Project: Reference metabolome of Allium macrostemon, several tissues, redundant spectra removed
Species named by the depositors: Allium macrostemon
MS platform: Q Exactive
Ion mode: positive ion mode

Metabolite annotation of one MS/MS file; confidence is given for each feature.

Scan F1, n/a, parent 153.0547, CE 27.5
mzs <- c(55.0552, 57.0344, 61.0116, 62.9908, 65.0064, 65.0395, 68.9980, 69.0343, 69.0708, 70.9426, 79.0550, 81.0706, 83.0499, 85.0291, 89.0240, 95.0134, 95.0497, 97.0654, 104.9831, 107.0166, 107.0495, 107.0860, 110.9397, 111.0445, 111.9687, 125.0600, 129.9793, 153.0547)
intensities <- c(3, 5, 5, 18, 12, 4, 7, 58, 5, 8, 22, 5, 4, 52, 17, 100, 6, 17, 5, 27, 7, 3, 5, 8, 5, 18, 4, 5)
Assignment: The ion is C8H9O3+.
Peak assignments: 57.0344 = C3H5O+ (loss of C5H4O2); 68.9980 = C3HO2+ (loss of C5H8O); 69.0343 = C4H5O+ (loss of C4H4O2); 69.0708 = C5H9+ (loss of C3O3); 79.0550 = C6H7+ (loss of C2H2O3); 81.0706 = C6H9+ (loss of C2O3); 85.0291 = C4H5O2+ (loss of C4H4O); 89.0240 = C3H5O3+ (loss of C5H4); 95.0134 = C5H3O2+ (loss of C3H6O); 95.0497 = C6H7O+ (loss of C2H2O2); 97.0654 = C6H9O+ (loss of C2O2); 107.0495 = C7H7O+ (loss of CH2O2); 111.0445 = C6H7O2+ (loss of C2H2O); 125.0600 = C7H9O2+ (loss of CO); 153.0547 = precursor

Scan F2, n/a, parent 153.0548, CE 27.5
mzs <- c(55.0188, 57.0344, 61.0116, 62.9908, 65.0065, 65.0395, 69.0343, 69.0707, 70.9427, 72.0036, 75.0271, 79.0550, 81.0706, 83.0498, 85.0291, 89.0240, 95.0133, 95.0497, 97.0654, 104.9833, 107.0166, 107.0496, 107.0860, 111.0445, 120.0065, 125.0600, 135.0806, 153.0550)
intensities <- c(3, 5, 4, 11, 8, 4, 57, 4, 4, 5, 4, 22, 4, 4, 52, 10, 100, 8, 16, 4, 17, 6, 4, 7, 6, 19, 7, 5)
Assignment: The ion is C8H9O3+.
Peak assignments: 57.0344 = C3H5O+ (loss of C5H4O2); 65.0395 = C5H5+ (loss of C3H4O3); 69.0343 = C4H5O+ (loss of C4H4O2); 69.0707 = C5H9+ (loss of C3O3); 79.0550 = C6H7+ (loss of C2H2O3); 81.0706 = C6H9+ (loss of C2O3); 85.0291 = C4H5O2+ (loss of C4H4O); 89.0240 = C3H5O3+ (loss of C5H4); 95.0133 = C5H3O2+ (loss of C3H6O); 95.0497 = C6H7O+ (loss of C2H2O2); 97.0654 = C6H9O+ (loss of C2O2); 107.0496 = C7H7O+ (loss of CH2O2); 111.0445 = C6H7O2+ (loss of C2H2O); 125.0600 = C7H9O2+ (loss of CO); 153.0550 = precursor

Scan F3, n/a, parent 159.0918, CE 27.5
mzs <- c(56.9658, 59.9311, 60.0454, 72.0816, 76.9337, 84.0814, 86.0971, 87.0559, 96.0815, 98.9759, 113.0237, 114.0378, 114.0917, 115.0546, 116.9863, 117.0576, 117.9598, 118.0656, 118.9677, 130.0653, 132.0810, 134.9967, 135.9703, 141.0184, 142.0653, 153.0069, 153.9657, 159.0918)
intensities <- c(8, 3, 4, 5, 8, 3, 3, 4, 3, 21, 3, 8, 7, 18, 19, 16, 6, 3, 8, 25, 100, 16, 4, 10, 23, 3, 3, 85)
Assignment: The ion is C10H11N2+.
Peak assignments: 115.0546 = C9H7+ (loss of CH4N2); 117.0576 = C8H7N+•; 130.0653 = C9H8N+ (loss of CH3N); 132.0810 = C9H10N+ (loss of HCN); 142.0653 = C10H8N+ (loss of NH3); 159.0918 = precursor

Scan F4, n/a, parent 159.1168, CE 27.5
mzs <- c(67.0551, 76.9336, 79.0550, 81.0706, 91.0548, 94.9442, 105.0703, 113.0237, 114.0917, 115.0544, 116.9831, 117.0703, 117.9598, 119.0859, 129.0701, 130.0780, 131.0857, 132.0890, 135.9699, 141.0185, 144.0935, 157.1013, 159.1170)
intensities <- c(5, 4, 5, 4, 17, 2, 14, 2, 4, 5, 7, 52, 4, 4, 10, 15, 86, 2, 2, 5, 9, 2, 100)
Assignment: The ion is C12H15+.
Peak assignments: 67.0551 = C5H7+ (loss of C7H8); 79.0550 = C6H7+ (loss of C6H8); 81.0706 = C6H9+ (loss of C6H6); 91.0548 = C7H7+ (loss of C5H8); 105.0703 = C8H9+ (loss of C4H6); 115.0544 = C9H7+ (loss of C3H8); 117.0703 = C9H9+ (loss of C3H6); 119.0859 = C9H11+ (loss of C3H4); 129.0701 = C10H9+ (loss of C2H6); 130.0780 = C10H10+•; 131.0857 = C10H11+ (loss of C2H4); 144.0935 = C11H12+•; 159.1170 = precursor

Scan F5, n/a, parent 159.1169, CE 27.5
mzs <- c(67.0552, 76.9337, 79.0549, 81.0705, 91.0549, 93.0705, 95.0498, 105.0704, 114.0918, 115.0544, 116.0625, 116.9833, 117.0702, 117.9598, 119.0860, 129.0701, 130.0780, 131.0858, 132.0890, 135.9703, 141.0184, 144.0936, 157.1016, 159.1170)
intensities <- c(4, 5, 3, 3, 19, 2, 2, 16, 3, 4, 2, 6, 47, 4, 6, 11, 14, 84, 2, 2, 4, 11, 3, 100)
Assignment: The ion is C12H15+.
Peak assignments: 67.0552 = C5H7+ (loss of C7H8); 91.0549 = C7H7+ (loss of C5H8); 105.0704 = C8H9+ (loss of C4H6); 115.0544 = C9H7+ (loss of C3H8); 117.0702 = C9H9+ (loss of C3H6); 119.0860 = C9H11+ (loss of C3H4); 129.0701 = C10H9+ (loss of C2H6); 130.0780 = C10H10+•; 131.0858 = C10H11+ (loss of C2H4); 144.0936 = C11H12+•; 159.1170 = precursor

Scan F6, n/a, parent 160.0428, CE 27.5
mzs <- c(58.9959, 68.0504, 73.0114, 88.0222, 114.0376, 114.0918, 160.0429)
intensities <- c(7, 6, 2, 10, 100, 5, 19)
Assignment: The ion is C6H10NO2S+.
Candidates for C6H9NO2S [M+H]+, with the chance of each: 0.11 CC1=CSCC(C(=O)O)N1 (in silico); 0.05 CC1=NC(C(=O)O)CCS1 (in silico); 0.84 not listed
Peak assignments: 58.9959 = C2H3S+; 68.0504 = C4H6N+ (loss of C2H4O2S); 88.0222 = C3H6NS+ (loss of C3H4O2); 114.0376 = C5H8NS+ (loss of CH2O2); 160.0429 = precursor

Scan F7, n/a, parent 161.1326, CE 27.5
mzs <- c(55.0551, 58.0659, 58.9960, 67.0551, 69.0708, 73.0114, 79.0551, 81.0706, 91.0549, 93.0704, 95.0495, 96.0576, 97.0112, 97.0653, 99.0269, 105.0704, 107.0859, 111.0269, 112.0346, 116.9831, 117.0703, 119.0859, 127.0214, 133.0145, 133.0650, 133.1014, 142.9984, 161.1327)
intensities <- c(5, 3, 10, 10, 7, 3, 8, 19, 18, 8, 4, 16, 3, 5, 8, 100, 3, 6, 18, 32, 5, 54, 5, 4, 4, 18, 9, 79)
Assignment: The ion is C12H17+.
Peak assignments: 55.0551 = C4H7+; 67.0551 = C5H7+ (loss of C7H10); 69.0708 = C5H9+ (loss of C7H8); 79.0551 = C6H7+ (loss of C6H10); 81.0706 = C6H9+ (loss of C6H8); 91.0549 = C7H7+ (loss of C5H10); 93.0704 = C7H9+ (loss of C5H8); 105.0704 = C8H9+ (loss of C4H8); 117.0703 = C9H9+ (loss of C3H8); 119.0859 = C9H11+ (loss of C3H6); 133.1014 = C10H13+ (loss of C2H4); 161.1327 = precursor

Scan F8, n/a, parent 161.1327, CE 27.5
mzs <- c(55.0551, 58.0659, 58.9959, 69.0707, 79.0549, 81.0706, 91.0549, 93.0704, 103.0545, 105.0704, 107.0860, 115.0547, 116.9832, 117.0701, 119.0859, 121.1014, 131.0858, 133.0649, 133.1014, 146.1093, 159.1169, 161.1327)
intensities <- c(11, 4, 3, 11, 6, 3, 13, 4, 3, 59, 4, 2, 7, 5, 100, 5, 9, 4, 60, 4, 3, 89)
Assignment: The ion is C12H17+.
Peak assignments: 55.0551 = C4H7+; 69.0707 = C5H9+ (loss of C7H8); 79.0549 = C6H7+ (loss of C6H10); 91.0549 = C7H7+ (loss of C5H10); 105.0704 = C8H9+ (loss of C4H8); 117.0701 = C9H9+ (loss of C3H8); 119.0859 = C9H11+ (loss of C3H6); 121.1014 = C9H13+ (loss of C3H4); 131.0858 = C10H11+ (loss of C2H6); 133.1014 = C10H13+ (loss of C2H4); 161.1327 = precursor

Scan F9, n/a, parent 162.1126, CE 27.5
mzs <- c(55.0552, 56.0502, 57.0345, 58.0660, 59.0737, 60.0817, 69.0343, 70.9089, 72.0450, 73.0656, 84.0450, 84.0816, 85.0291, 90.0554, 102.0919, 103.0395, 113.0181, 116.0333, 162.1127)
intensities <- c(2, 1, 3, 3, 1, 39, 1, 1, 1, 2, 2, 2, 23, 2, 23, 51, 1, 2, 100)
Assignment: The ion is C7H16NO3+. Likely class: Organonitrogen compounds.
Peak assignments: 55.0552 = C4H7+; 57.0345 = C3H5O+; 58.0660 = C3H8N+; 60.0817 = C3H10N+; 73.0656 = C4H9O+ (loss of C3H7NO2); 84.0816 = C5H10N+ (loss of C2H6O3); 85.0291 = C4H5O2+ (loss of C3H11NO); 102.0919 = C5H12NO+ (loss of C2H4O2); 103.0395 = C4H7O3+ (loss of C3H9N); 162.1127 = precursor

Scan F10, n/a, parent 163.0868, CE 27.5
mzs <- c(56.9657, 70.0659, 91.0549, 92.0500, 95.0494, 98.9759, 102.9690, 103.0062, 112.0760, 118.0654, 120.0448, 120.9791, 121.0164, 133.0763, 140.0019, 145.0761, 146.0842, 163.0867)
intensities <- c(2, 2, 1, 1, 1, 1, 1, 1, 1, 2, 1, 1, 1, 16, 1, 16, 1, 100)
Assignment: C9H11N2O+; most likely C9H10N2O as [M+H]+. No structure assigned.
Peak assignments: 70.0659 = C4H8N+ (loss of C5H3NO); 118.0654 = C8H8N+ (loss of CH3NO); 133.0763 = C8H9N2+ (loss of CH2O); 145.0761 = C9H9N2+ (loss of H2O); 163.0867 = precursor

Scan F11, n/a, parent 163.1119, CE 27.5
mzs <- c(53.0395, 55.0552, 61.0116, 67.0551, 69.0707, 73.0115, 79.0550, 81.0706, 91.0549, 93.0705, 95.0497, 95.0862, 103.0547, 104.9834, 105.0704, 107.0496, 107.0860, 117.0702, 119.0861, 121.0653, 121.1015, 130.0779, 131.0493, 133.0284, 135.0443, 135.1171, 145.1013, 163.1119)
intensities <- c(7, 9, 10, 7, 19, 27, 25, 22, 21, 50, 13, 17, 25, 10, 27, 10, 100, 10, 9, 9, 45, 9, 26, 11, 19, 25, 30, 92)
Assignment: The ion is C11H15O+.
Peak assignments: 53.0395 = C4H5+; 55.0552 = C4H7+; 67.0551 = C5H7+ (loss of C6H8O); 69.0707 = C5H9+ (loss of C6H6O); 79.0550 = C6H7+ (loss of C5H8O); 81.0706 = C6H9+ (loss of C5H6O); 91.0549 = C7H7+ (loss of C4H8O); 93.0705 = C7H9+ (loss of C4H6O); 95.0497 = C6H7O+ (loss of C5H8); 95.0862 = C7H11+ (loss of C4H4O); 103.0547 = C8H7+ (loss of C3H8O); 105.0704 = C8H9+ (loss of C3H6O); 107.0496 = C7H7O+ (loss of C4H8); 107.0860 = C8H11+ (loss of C3H4O); 117.0702 = C9H9+ (loss of C2H6O); 119.0861 = C9H11+ (loss of C2H4O); 121.0653 = C8H9O+ (loss of C3H6); 121.1015 = C9H13+ (loss of C2H2O); 135.1171 = C10H15+ (loss of CO); 145.1013 = C11H13+ (loss of H2O); 163.1119 = precursor

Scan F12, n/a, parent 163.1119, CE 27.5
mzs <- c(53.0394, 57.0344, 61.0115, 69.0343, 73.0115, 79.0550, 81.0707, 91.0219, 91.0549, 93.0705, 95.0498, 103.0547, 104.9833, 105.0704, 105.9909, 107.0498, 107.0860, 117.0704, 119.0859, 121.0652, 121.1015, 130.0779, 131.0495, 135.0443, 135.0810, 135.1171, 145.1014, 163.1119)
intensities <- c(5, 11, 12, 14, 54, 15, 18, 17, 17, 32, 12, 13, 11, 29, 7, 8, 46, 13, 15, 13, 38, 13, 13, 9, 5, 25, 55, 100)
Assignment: The ion is C11H15O+.
Peak assignments: 53.0394 = C4H5+; 57.0344 = C3H5O+; 69.0343 = C4H5O+ (loss of C7H10); 79.0550 = C6H7+ (loss of C5H8O); 81.0707 = C6H9+ (loss of C5H6O); 91.0549 = C7H7+ (loss of C4H8O); 93.0705 = C7H9+ (loss of C4H6O); 95.0498 = C6H7O+ (loss of C5H8); 103.0547 = C8H7+ (loss of C3H8O); 105.0704 = C8H9+ (loss of C3H6O); 107.0498 = C7H7O+ (loss of C4H8); 107.0860 = C8H11+ (loss of C3H4O); 117.0704 = C9H9+ (loss of C2H6O); 119.0859 = C9H11+ (loss of C2H4O); 121.0652 = C8H9O+ (loss of C3H6); 121.1015 = C9H13+ (loss of C2H2O); 130.0779 = C10H10+•; 135.0810 = C9H11O+ (loss of C2H4); 135.1171 = C10H15+ (loss of CO); 145.1014 = C11H13+ (loss of H2O); 163.1119 = precursor

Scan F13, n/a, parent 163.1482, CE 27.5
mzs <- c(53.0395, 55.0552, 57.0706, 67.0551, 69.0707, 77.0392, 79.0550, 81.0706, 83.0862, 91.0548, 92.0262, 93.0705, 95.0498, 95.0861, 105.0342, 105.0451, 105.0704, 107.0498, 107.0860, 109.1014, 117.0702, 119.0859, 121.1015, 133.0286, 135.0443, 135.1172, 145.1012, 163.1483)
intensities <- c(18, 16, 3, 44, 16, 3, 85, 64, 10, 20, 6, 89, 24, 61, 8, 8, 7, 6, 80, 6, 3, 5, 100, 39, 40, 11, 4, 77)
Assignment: The ion is C12H19+.
Peak assignments: 53.0395 = C4H5+; 55.0552 = C4H7+; 67.0551 = C5H7+ (loss of C7H12); 69.0707 = C5H9+ (loss of C7H10); 79.0550 = C6H7+ (loss of C6H12); 81.0706 = C6H9+ (loss of C6H10); 83.0862 = C6H11+ (loss of C6H8); 91.0548 = C7H7+ (loss of C5H12); 93.0705 = C7H9+ (loss of C5H10); 95.0861 = C7H11+ (loss of C5H8); 105.0704 = C8H9+ (loss of C4H10); 107.0860 = C8H11+ (loss of C4H8); 109.1014 = C8H13+ (loss of C4H6); 119.0859 = C9H11+ (loss of C3H8); 121.1015 = C9H13+ (loss of C3H6); 135.1172 = C10H15+ (loss of C2H4); 163.1483 = precursor

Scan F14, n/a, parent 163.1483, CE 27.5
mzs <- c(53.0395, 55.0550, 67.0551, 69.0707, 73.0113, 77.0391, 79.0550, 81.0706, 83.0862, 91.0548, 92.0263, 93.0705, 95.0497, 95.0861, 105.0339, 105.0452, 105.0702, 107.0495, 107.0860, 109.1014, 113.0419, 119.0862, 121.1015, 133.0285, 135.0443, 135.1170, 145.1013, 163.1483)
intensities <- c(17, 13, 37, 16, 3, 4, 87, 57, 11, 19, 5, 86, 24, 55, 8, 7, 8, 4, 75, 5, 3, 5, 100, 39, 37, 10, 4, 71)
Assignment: The ion is C12H19+.
Peak assignments: 53.0395 = C4H5+; 55.0550 = C4H7+; 67.0551 = C5H7+ (loss of C7H12); 69.0707 = C5H9+ (loss of C7H10); 79.0550 = C6H7+ (loss of C6H12); 81.0706 = C6H9+ (loss of C6H10); 83.0862 = C6H11+ (loss of C6H8); 91.0548 = C7H7+ (loss of C5H12); 93.0705 = C7H9+ (loss of C5H10); 95.0861 = C7H11+ (loss of C5H8); 105.0702 = C8H9+ (loss of C4H10); 107.0860 = C8H11+ (loss of C4H8); 109.1014 = C8H13+ (loss of C4H6); 119.0862 = C9H11+ (loss of C3H8); 121.1015 = C9H13+ (loss of C3H6); 135.1170 = C10H15+ (loss of C2H4); 163.1483 = precursor

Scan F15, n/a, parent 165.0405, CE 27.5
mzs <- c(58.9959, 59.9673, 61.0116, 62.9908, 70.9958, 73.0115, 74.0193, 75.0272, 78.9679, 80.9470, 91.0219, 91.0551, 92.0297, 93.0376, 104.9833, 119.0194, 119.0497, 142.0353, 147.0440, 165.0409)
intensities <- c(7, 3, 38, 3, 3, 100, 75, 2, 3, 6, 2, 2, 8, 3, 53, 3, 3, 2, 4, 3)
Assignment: C6H13OS2+; most likely C6H12OS2 as [M+H]+. No structure assigned.
Candidates for C6H12OS2 [M+H]+, with the chance of each: 0.27 Allicin + 2H, CC=CS[S+]([O-])CCC; 0.09 C=CCS(=S)OCCC; 0.64 not listed
Peak assignments: 58.9959 = C2H3S+; 61.0116 = C2H5S+; 73.0115 = C3H5S+ (loss of C3H8OS); 80.9470 = HOS2+ (loss of C6H12); 104.9833 = C3H5S2+ (loss of C3H8O); 165.0409 = precursor

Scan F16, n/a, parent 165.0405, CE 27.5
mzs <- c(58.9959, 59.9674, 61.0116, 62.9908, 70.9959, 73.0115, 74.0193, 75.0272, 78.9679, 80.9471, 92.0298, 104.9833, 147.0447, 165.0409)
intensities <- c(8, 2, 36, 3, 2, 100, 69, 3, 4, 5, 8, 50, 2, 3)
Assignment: C6H13OS2+; most likely C6H12OS2 as [M+H]+. No structure assigned. Likely class: Sulfenyl compounds.
Candidates for C6H12OS2 [M+H]+, with the chance of each: 0.27 Allicin + 2H, CC=CS[S+]([O-])CCC; 0.09 C=CCS(=S)OCCC; 0.64 not listed
Peak assignments: 58.9959 = C2H3S+; 61.0116 = C2H5S+; 73.0115 = C3H5S+ (loss of C3H8OS); 78.9679 = CH3S2+ (loss of C5H10O); 80.9471 = HOS2+ (loss of C6H12); 104.9833 = C3H5S2+ (loss of C3H8O); 165.0409 = precursor

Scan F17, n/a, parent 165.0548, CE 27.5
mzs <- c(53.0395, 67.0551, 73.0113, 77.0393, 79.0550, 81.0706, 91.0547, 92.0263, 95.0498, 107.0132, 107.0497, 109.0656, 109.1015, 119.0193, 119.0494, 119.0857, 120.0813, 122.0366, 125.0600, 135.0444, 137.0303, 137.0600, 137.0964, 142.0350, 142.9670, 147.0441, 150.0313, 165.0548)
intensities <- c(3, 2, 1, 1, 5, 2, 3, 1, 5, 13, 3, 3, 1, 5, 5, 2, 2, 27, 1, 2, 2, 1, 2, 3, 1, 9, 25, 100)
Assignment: The ion is C9H9O3+.
Peak assignments: 53.0395 = C4H5+; 67.0551 = C5H7+ (loss of C4H2O3); 77.0393 = C6H5+ (loss of C3H4O3); 79.0550 = C6H7+ (loss of C3H2O3); 81.0706 = C6H9+ (loss of C3O3); 91.0547 = C7H7+ (loss of C2H2O3); 95.0498 = C6H7O+ (loss of C3H2O2); 107.0497 = C7H7O+ (loss of C2H2O2); 109.0656 = C7H9O+ (loss of C2O2); 119.0494 = C8H7O+ (loss of CH2O2); 122.0366 = C7H6O2+•; 135.0444 = C8H7O2+ (loss of CH2O); 137.0600 = C8H9O2+ (loss of CO); 147.0441 = C9H7O2+ (loss of H2O); 150.0313 = C8H6O3+•; 165.0548 = precursor

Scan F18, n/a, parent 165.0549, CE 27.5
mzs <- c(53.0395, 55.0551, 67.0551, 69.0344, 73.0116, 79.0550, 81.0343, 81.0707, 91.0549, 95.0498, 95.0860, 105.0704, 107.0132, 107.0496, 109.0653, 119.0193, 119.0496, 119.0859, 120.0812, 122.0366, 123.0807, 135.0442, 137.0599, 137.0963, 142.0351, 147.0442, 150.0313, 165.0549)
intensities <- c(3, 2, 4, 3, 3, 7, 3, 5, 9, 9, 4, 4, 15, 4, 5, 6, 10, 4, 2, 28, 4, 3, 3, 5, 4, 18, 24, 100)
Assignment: The ion is C9H9O3+.
Peak assignments: 53.0395 = C4H5+; 67.0551 = C5H7+ (loss of C4H2O3); 69.0344 = C4H5O+ (loss of C5H4O2); 79.0550 = C6H7+ (loss of C3H2O3); 81.0343 = C5H5O+ (loss of C4H4O2); 81.0707 = C6H9+ (loss of C3O3); 91.0549 = C7H7+ (loss of C2H2O3); 95.0498 = C6H7O+ (loss of C3H2O2); 107.0496 = C7H7O+ (loss of C2H2O2); 109.0653 = C7H9O+ (loss of C2O2); 119.0496 = C8H7O+ (loss of CH2O2); 122.0366 = C7H6O2+•; 135.0442 = C8H7O2+ (loss of CH2O); 137.0599 = C8H9O2+ (loss of CO); 147.0442 = C9H7O2+ (loss of H2O); 150.0313 = C8H6O3+•; 165.0549 = precursor

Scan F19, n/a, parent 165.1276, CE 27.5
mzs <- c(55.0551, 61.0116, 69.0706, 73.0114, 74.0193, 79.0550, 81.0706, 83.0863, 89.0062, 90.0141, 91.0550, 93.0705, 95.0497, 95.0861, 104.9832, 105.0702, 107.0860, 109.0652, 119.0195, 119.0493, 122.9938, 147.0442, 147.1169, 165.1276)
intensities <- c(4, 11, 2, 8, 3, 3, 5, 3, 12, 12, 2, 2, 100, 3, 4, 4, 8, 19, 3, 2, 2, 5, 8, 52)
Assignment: The ion is C11H17O+.
Peak assignments: 55.0551 = C4H7+; 81.0706 = C6H9+ (loss of C5H8O); 95.0497 = C6H7O+ (loss of C5H10); 107.0860 = C8H11+ (loss of C3H6O); 109.0652 = C7H9O+ (loss of C4H8); 147.1169 = C11H15+ (loss of H2O); 165.1276 = precursor

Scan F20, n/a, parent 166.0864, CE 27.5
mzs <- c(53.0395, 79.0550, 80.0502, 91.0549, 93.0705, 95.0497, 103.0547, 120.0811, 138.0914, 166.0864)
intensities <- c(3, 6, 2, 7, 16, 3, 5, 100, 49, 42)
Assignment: C9H11NO2, seen as [M+H]+; assigned to Phenylalanine, NC(Cc1ccccc1)C(=O)O.
Candidates for C9H11NO2 [M+H]+, with the chance of each: 0.90 Phenylalanine, NC(Cc1ccccc1)C(=O)O; 0.10 not listed
Peak assignments: 79.0550 = C6H7+ (piece *c1ccccc1); 91.0549 = C7H7+ benzyl/tropylium; 93.0705 = C7H9+ (piece *Cc1ccccc1); 103.0547 = C8H7+ (loss of CH5NO2); 120.0811 = C8H10N+ phenylalanine immonium; 138.0914 = C8H12NO+ (loss of CO); 166.0864 = precursor

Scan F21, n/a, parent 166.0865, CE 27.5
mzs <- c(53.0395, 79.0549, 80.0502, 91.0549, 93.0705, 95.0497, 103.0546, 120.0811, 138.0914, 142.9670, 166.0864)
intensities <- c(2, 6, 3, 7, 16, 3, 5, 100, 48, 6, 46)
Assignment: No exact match. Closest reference: 1,5-isoquinolinediol, O=c1[nH]ccc2c(O)cccc12 ([M+H]+ 162.0550), shifted by +4.0313 (+H4). (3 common, 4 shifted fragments) Formula C9H11NO2, [M+H]+. Suggests four more hydrogens. The scaffold is a hypothesis.
Peak assignments: 79.0549 = C6H7+ (loss of C3H5NO2); 91.0549 = C7H7+ (loss of C2H5NO2); 93.0705 = C7H9+ (loss of C2H3NO2); 95.0497 = C6H7O+ (loss of C3H5NO); 120.0811 = C8H10N+ (loss of CH2O2); 138.0914 = C8H12NO+ (loss of CO); 166.0864 = precursor

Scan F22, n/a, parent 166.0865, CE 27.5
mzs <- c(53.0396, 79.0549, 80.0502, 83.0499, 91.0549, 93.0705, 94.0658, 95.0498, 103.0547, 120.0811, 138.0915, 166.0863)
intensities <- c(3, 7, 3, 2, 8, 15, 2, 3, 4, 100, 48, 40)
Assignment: C9H12NO2+; most likely C9H11NO2 as [M+H]+. No structure assigned. Likely class: Pyridines and derivatives.
Peak assignments: 79.0549 = C6H7+ (loss of C3H5NO2); 91.0549 = C7H7+ (loss of C2H5NO2); 93.0705 = C7H9+ (loss of C2H3NO2); 103.0547 = C8H7+ (loss of CH5NO2); 120.0811 = C8H10N+ (loss of CH2O2); 138.0915 = C8H12NO+ (loss of CO); 166.0863 = precursor
